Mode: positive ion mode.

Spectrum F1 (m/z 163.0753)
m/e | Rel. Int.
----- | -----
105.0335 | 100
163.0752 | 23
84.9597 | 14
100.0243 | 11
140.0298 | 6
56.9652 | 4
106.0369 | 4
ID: Ion formula C10H11O2+; adduct and structure open. May be an in-source fragment. (p = 1.00). RT = 4.2 min.
Assigned peaks: 105.0335 = C7H5O+ (C3H6O lost); 163.0752 = C10H11O2+ precursor

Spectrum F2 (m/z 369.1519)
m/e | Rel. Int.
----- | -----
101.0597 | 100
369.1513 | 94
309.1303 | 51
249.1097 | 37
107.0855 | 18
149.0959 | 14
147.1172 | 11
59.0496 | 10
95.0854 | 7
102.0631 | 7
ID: Ion C16H26NaO8+, likely [M+Na]+ of C16H26O8; structure open. (p = 0.95). RT = 4.2 min.
Assigned peaks: 59.0496 = C3H7O+; 95.0854 = C7H11+; 101.0597 = C5H9O2+; 107.0855 = C8H11+; 147.1172 = C11H15+; 149.0959 = C10H13O+; 249.1097 = C12H18NaO4+; 309.1303 = C14H22NaO6+ (C2H4O2 lost); 369.1513 = C16H26NaO8+ precursor

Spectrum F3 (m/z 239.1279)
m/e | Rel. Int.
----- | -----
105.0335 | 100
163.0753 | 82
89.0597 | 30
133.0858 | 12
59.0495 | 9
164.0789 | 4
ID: Ion C13H19O4+, likely [M+H]+ of C13H18O4; structure open. (p = 0.97). RT = 4.2 min.
Structure candidates for C13H18O4 [M+H]+, most likely first: 2-[2-(2-methoxyethoxy)ethoxy]-1-phenylethanone, COCCOCCOCC(=O)c1ccccc1 (0.14); 1-(2-hydroxypropoxy)propan-2-yl benzoate, CC(O)COCC(C)OC(=O)c1ccccc1 (0.09); not listed (0.77)
Assigned peaks: 59.0495 = C3H7O+; 89.0597 = C4H9O2+; 105.0335 = C7H5O+; 163.0753 = C10H11O2+ (C3H8O2 lost)

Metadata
Organism: Homo sapiens
Mass spectrometer: Q Exactive
Study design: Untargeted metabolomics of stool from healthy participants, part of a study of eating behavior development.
Method: C18 RP-UHPLC, Q Exactive, positive mode
Material: stool
Clinical group: healthy
Extract: ethanol-water (9:1)
Study: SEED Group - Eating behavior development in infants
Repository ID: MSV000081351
